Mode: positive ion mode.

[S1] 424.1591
327.1221;100 "C19H19O5+ (loss of CH7NO4)" | 285.1117;89 "C17H17O4+" | 203.0700;38 "C12H11O3+" | 161.0595;26 "C10H9O2+" | 309.1116;15 "C19H17O4+" | 345.1325;14 "C19H21O6+ (loss of CH5NO3)" | 247.0597;14 "C13H11O5+" | 325.1063;13 "C19H17O5+ (loss of CH9NO4)" | 253.0854;12 | 153.0544;11 "C8H9O3+" | 149.0597;9 "C9H9O2+" | 137.0595;9 "C8H9O2+" | 295.0961;8 "C18H15O4+" | 371.1123;8 "C20H19O7+ (loss of 2 H2O + NH3)" | 343.1168;7 "C19H19O6+ (loss of CH7NO3)" | 353.1010;7 "C20H17O6+ (loss of H9NO3)" | 221.0805;7 "C12H13O4+" | 195.0654;7 "C10H11O4+" | 277.0857;6 "C18H13O3+" | 175.0749;4 "C11H11O2+" | 125.0598;4 "C7H9O2+"
Interpretation: Ion C20H26NO9+, likely [M+NH4]+ of C20H22O9; structure open. Retention 9.0 min.

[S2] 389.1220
285.1118;100 "C17H17O4+" | 161.0595;47 "C10H9O2+" | 253.0855;40 "C16H13O3+" | 203.0701;29 "C12H11O3+" | 327.1221;26 "C19H19O5+ (loss of CH2O3)" | 325.1068;23 "C19H17O5+ (loss of CH2O2 + H2O)" | 283.0961;23 "C17H15O4+" | 137.0596;20 "C8H9O2+" | 247.0596;15 "C13H11O5+" | 309.1114;13 "C19H17O4+ (loss of CH4O4)" | 267.1017;13 "C17H15O3+" | 353.2101;12 | 153.0543;11 "C8H9O3+" | 221.0602;11 "C15H9O2+" | 371.2204;10 | 295.0958;10 "C18H15O4+ (loss of C2H6O4)" | 175.0751;9 "C11H11O2+" | 311.0909;9 "C18H15O5+ (loss of C2H6O3)" | 335.2000;7 | 277.0861;7 "C18H13O3+" | 149.0594;7 "C9H9O2+" | 225.0910;7 "C15H13O2+"
Interpretation: Composition C20H21O8+; not identified further. Retention 9.0 min.

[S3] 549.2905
259.1649;100 "C12H23N2O4+" | 146.0810;96 "C6H12NO3+" | 116.0707;61 "C5H10NO2+" | 263.1386;41 "C14H19N2O3+" | 120.0809;29 "C8H10N+" | 287.1600;24 "C13H23N2O5+" | 225.0755;19 "C11H13O5+" | 86.0968;17 "C5H12N+" | 100.0760;10 "C5H10NO+"
Interpretation: Composition C27H41N4O8+; not identified further. Class: Carboxylic acids and derivatives. Retention 9.0 min.

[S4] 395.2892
377.2793;100 "C22H37N2O3+ (loss of H2O)" | 395.2894;63 "precursor" | 72.0814;47 "C4H10N+" | 360.2519;22 | 359.2688;22 "C22H35N2O2+ (loss of 2 H2O)" | 342.2427;12 "C22H32NO2+ (loss of 2 H2O + NH3)" | 95.0495;11 "C6H7O+" | 149.1324;11 "C11H17+" | 70.0658;10 "C4H8N+" | 81.0704;10 "C6H9+" | 378.2615;9 | 253.1587;9 | 95.0860;8 "C7H11+" | 161.1327;8 "C12H17+" | 225.1642;7 | 147.1163;6 "C11H15+" | 107.0856;6 "C8H11+" | 243.1742;5 | 93.0702;5 "C7H9+" | 109.1013;5 "C8H13+" | 85.0651;4 "C5H9O+" | 121.1009;4 "C9H13+"
Interpretation: Ion C22H39N2O4+, likely [M+H]+ of C22H38N2O4; structure open. Retention 9.0 min.

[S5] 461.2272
70.0658;100 "C4H8N+" | 248.1277;72 "C14H18NO3+" | 266.1383;53 "C14H20NO4+" | 118.0864;49 "C5H12NO2+" | 283.1649;43 "C14H23N2O4+" | 150.0581;34 | 137.0596;32 "C8H9O2+" | 72.0814;27 "C4H10N+" | 250.1440;23 "C14H20NO3+" | 265.1541;23 "C14H21N2O3+" | 177.0545;20 "C10H9O3+" | 133.0318;20 | 267.1703;19 "C14H23N2O3+" | 104.0530;18 | 443.2177;11 "C24H31N2O6+ (loss of H2O)" | 236.1279;9 "C13H18NO3+" | 179.0703;5 "C10H11O3+"
Interpretation: Ion C24H33N2O7+, likely [M+H]+ of C24H32N2O7; structure open. Retention 9.0 min.
Ranked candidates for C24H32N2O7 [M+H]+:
COc1cc(CCC(=O)NCCCCNC(=O)C(O)Cc2ccc(O)c(OC)c2)ccc1O (in silico): 0.14
COc1cc(CCC(=O)NCCC(O)CNC(=O)CCc2ccc(O)c(OC)c2)ccc1O (in silico): 0.06
not listed: 0.80

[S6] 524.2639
148.0037;100 | 470.2320;25 | 488.2415;15 | 184.0731;11 "C10H11NNaO+" | 70.0656;5 "C4H8N+"
Interpretation: Ion C25H43NNaO7S+, likely [M+Na]+ of C25H43NO7S; structure open. Class: Steroids and steroid derivatives. Retention 9.0 min.
Ranked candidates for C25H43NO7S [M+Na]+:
CC(CC(=O)NCCS(=O)(=O)O)C1CCC2C3C(O)C(O)C4CC(O)CCC4(C)C3CCC12C (in silico): 0.10
CC12CCC(O)CC1CC(O)C1C2CC(O)C2(C)C(CCCC(=O)NCCS(=O)(=O)O)CCC12: 0.03
not listed: 0.87

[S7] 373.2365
337.2153;100 "C23H29O2+ (loss of 2 H2O)" | 355.2261;91 "C23H31O3+ (loss of H2O)" | 373.2376;62 "precursor" | 319.2046;41 | 145.1009;24 "C11H13+" | 95.0859;24 "C7H11+" | 277.1945;22 "C21H25+ (loss of C2H8O4)" | 81.0704;20 "C6H9+" | 295.2050;20 "C21H27O+ (loss of C2H6O3)" | 147.1167;19 "C11H15+" | 269.1902;19 "C19H25O+" | 157.1010;19 "C12H13+" | 251.1796;18 "C19H23+" | 197.1323;17 "C15H17+" | 159.1169;17 "C12H15+" | 211.1475;17 "C16H19+" | 171.1160;17 "C13H15+" | 253.1945;16 "C19H25+" | 195.1165;16 "C15H15+" | 313.2158;16 "C21H29O2+ (loss of C2H4O2)" | 209.1327;16 "C16H17+" | 309.2199;15
Interpretation: Composition C23H33O4+; not identified further. Retention 9.0 min.

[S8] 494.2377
209.0805;100 "C11H13O4+" | 181.0856;40 "C10H13O3+" | 177.0543;36 "C10H9O3+" | 149.0595;31 "C9H9O2+" | 153.0907;14 "C9H13O2+" | 93.0337;11 "C6H5O+" | 450.3117;9 | 125.0596;6 "C7H9O2+" | 121.0649;6 "C8H9O+" | 191.0704;5 "C11H11O3+"
Interpretation: Ion C25H36NO9+, likely [M+NH4]+ of C25H32O9; structure open. Retention 9.0 min.
Ranked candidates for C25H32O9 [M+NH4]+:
COc1cc(C(OC(C)=O)C(C)Oc2c(OC)cc(C=CCO)cc2OC)cc(OC)c1OC: 0.12
not listed: 0.88

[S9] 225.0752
207.0649;100 "C11H11O4+ (loss of H2O)" | 175.0388;88 "C10H7O3+ (loss of CH6O2)" | 147.0439;23 "C9H7O2+ coumaroyl acylium" | 119.0492;16 "C8H7O+" | 179.0700;13 "C10H11O3+ (loss of CH2O2)" | 165.0543;12 | 192.0415;11 "C10H8O4+•" | 84.0813;5 | 93.0702;5 | 121.0648;4
Interpretation: [M+H]+, C11H12O5, COc1cc(C=CC(=O)O)cc(OC)c1O, Sinapic acid [level 2] May be an in-source fragment of S3. Retention 9.0 min.

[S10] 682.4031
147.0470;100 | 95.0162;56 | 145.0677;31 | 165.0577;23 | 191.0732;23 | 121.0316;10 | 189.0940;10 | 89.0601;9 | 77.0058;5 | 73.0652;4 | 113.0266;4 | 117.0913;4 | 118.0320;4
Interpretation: No confident match or formula. Retention 9.0 min.

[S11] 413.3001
395.2899;100 "C22H39N2O4+ (loss of H2O)" | 377.2793;97 "C22H37N2O3+ (loss of 2 H2O)" | 72.0813;83 "C4H10N+" | 359.2685;41 "C22H35N2O2+ (loss of 3 H2O)" | 360.2528;36 "C22H34NO3+ (loss of 2 H2O + NH3)" | 413.2977;35 "precursor" | 70.0658;33 "C4H8N+" | 271.1699;26 | 395.2396;24 | 289.1794;24 | 342.2428;19 "C22H32NO2+ (loss of H9NO3)" | 378.2660;14 | 86.0969;11 "C5H12N+" | 116.0707;8 "C5H10NO2+" | 243.1741;8 | 81.0704;8 "C6H9+" | 99.0808;7 "C6H11O+" | 87.0920;7 "C4H11N2+" | 84.0811;7 "C5H10N+" | 109.1014;7 "C8H13+" | 175.0752;6 "C11H11O2+" | 325.1065;6
Interpretation: Ion C22H41N2O5+, likely [M+H]+ of C22H40N2O5; structure open. Retention 9.1 min.

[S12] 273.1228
273.1230;100 "precursor" | 84.0812;67 "C5H10N+" | 162.0547;15 "C9H8NO2+"
Interpretation: Ion formula probably C15H17N2O3+. Retention 9.1 min.
Ranked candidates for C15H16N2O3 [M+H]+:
N-(2-oxochromen-6-yl)piperidine-2-carboxamide, O=C(Nc1ccc2oc(=O)ccc2c1)C1CCCCN1: 0.07
1-oxo-2-[(3S)-2-oxoazepan-3-yl]-3H-isoindole-4-carbaldehyde, O=Cc1cccc2c1CN(C1CCCCNC1=O)C2=O: 0.04
4-methyl-2-[(3S)-2-oxoazepan-3-yl]isoindole-1,3-dione, Cc1cccc2c1C(=O)N(C1CCCCNC1=O)C2=O: 0.03
not listed: 0.86

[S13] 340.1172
323.0908;100 "C19H15O5+ (loss of NH3)" | 340.1174;35 "precursor" | 322.1068;17 "C19H16NO4+ (loss of H2O)" | 311.0912;4 "C18H15O5+ (loss of CH3N)" | 324.0939;4
Interpretation: Ion C19H18NO5+, likely [M+H]+ of C19H17NO5; structure open. Retention 9.1 min.
Ranked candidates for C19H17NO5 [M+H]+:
O=c1cc(-c2ccc(O)cc2)oc2cc(O)c(C3CCCN3)c(O)c12 (in silico): 0.17
not listed: 0.83

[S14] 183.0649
123.0440;100 "C7H7O2+ (loss of C2H4O2)" | 155.0700;41 "C8H11O3+ (loss of CO)" | 95.0494;38 "C6H7O+ (loss of C3H4O3)" | 131.9741;21 | 140.0466;19 "C7H8O3+•" | 113.9637;19 | 159.9688;14 | 183.0651;14 "precursor" | 72.9376;6 | 141.9584;5 | 90.9481;4
Interpretation: Putatively Syringaldehyde (C9H10O4, [M+H]+): COc1cc(C=O)cc(OC)c1O Stereochemistry is not determined. Retention 9.1 min.

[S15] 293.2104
151.1116;100 "C10H15O+" | 293.2124;19 "precursor" | 99.0808;17 "C6H11O+" | 71.0861;17 "C5H11+" | 137.0594;17 "C8H9O2+" | 275.2010;16 "C18H27O2+ (loss of H2O)" | 95.0858;11 "C7H11+" | 81.0703;11 "C6H9+" | 95.0495;11 "C6H7O+" | 177.1273;10 "C12H17O+" | 115.0869;10 | 123.0802;9 "C8H11O+" | 107.0857;8 "C8H11+" | 159.1168;8 "C12H15+" | 109.1015;8 "C8H13+" | 67.0549;8 "C5H7+" | 101.0600;8 "C5H9O2+" | 93.0704;8 "C7H9+" | 121.1012;7 "C9H13+" | 119.0856;7 "C9H11+" | 69.0705;7 "C5H9+" | 161.0955;6 "C11H13O+"
Interpretation: Composition C18H29O3+; not identified further. Retention 9.1 min.

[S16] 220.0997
150.0582;100 "C5H12NO2S+ (piece *NC(CCSC)C(=O)O)" | 104.0531;88 "C4H10NS+" | 172.0966;32 "C8H14NO3+ (loss of CH4S)" | 133.0317;31 "C5H9O2S+ (piece *C(CCSC)C(=O)O)" | 71.0497;18 "C4H7O+ (piece *C(=O)CCC)" | 56.0502;11 "C3H6N+" | 126.0914;8 "C7H12NO+ (loss of C2H6O2S)" | 174.0944;6 "C8H16NOS+ (loss of CH2O2)"
Interpretation: [M+H]+ of Met-C4:0 (C9H17NO3S); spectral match. CCCC(=O)NC(CCSC)C(=O)O. Retention 9.1 min.

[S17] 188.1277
72.0813;100 "C4H10N+" | 118.0863;73 "C5H12NO2+ (loss of C4H6O)" | 71.0497;25 "C4H7O+" | 142.1225;16 "C8H16NO+ (loss of CH2O2)" | 166.0289;5
Interpretation: Ion C9H18NO3+, likely [M+H]+ of C9H17NO3; structure open. Retention 9.1 min.
Ranked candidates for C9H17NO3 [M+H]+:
2-(butanoylamino)pentanoic acid, CCCC(=O)NC(CCC)C(=O)O: 0.06
3-methyl-2-(2-methylpropanoylamino)butanoic acid, CC(C)C(=O)NC(C(=O)O)C(C)C: 0.06
Val-C4:0, CCCC(=O)NC(C(=O)O)C(C)C (in silico): 0.04
not listed: 0.84

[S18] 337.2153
337.2153;100 "precursor" | 319.2049;48 "C23H27O+ (loss of H2O)" | 147.0442;17 "C9H7O2+" | 277.1946;16 "C21H25+ (loss of C2H4O2)" | 147.0801;14 "C10H11O+" | 209.1316;13 "C16H17+" | 250.1707;13 "C19H22+•" | 245.0434;9 | 121.0648;9 "C8H9O+" | 301.1944;8 "C23H25+ (loss of 2 H2O)" | 173.0957;8 "C12H13O+" | 195.1169;7 "C15H15+" | 213.1277;7 "C15H17O+" | 131.0854;7 "C10H11+" | 157.1011;7 "C12H13+" | 81.0703;7 "C6H9+" | 155.0853;7 "C12H11+" | 95.0859;7 "C7H11+" | 279.1741;7 "C20H23O+ (loss of C3H6O)" | 159.0802;7 "C11H11O+" | 109.1012;6 "C8H13+" | 93.0702;6 "C7H9+"
Interpretation: Composition C23H29O2+; not identified further. Retention 9.1 min.

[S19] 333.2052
269.1895;100 "C19H25O+ (loss of CH2O2 + H2O)" | 287.2002;73 "C19H27O2+ (loss of CH2O2)" | 315.1950;39 "C20H27O3+ (loss of H2O)" | 241.1948;27 "C18H25+ (loss of C2H4O4)" | 167.0700;22 "C9H11O3+" | 251.1789;19 "C19H23+ (loss of CH6O4)" | 137.0596;17 "C8H9O2+" | 259.2050;11 "C18H27O+ (loss of C2H2O3)" | 137.0960;9 "C9H13O+" | 191.1067;9 "C12H15O2+" | 288.0989;9 | 95.0860;7 "C7H11+" | 109.1013;7 "C8H13+" | 315.1395;6 | 297.1853;5 "C20H25O2+ (loss of 2 H2O)" | 187.1118;5 "C13H15O+" | 97.1014;5 "C7H13+" | 81.0703;4 "C6H9+" | 182.0574;4
Interpretation: Composition C20H29O4+; not identified further. Retention 9.2 min.

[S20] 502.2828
126.0219;100 "C2H8NO3S+" | 323.2362;73 "C23H31O+" | 281.2257;46 | 448.2509;40 "C25H38NO4S+ (loss of 3 H2O)" | 341.2468;25 "C23H33O2+" | 305.2261;20 "C23H29+" | 299.2365;16 "C21H31O+" | 466.2606;15 | 159.1165;14 "C12H15+" | 161.1324;14 "C12H17+" | 279.2107;10 | 295.2413;9 "C22H31+" | 199.1481;9 "C15H19+" | 121.1012;8 "C9H13+" | 329.1123;7 | 173.1324;7 "C13H17+" | 147.1166;7 "C11H15+" | 185.1318;7 "C14H17+" | 95.0858;7 "C7H11+" | 175.1478;6 "C13H19+" | 288.1266;6 "C13H22NO4S+" | 436.2501;6
Interpretation: Ion C25H44NO7S+, likely [M+H]+ of C25H43NO7S; structure open. Class: Steroids and steroid derivatives. Retention 9.2 min.
Ranked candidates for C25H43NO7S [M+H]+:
CC(CC(=O)NCCS(=O)(=O)O)C1CCC2C3C(O)C(O)C4CC(O)CCC4(C)C3CCC12C (in silico): 0.21
CC12CCC(O)CC1CC(O)C1C2CC(O)C2(C)C(CCCC(=O)NCCS(=O)(=O)O)CCC12: 0.05
CC(CC(=O)NCCS(=O)(=O)O)C1CCC2C3C(O)CC4CC(O)CCC4(C)C3CC(O)C12C: 0.03
not listed: 0.71

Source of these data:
Organism or sample type: Mus musculus
Treatment: high-fat diet
Data set: The effect of Hyperoside in High-fat Fed mus on Metabolism
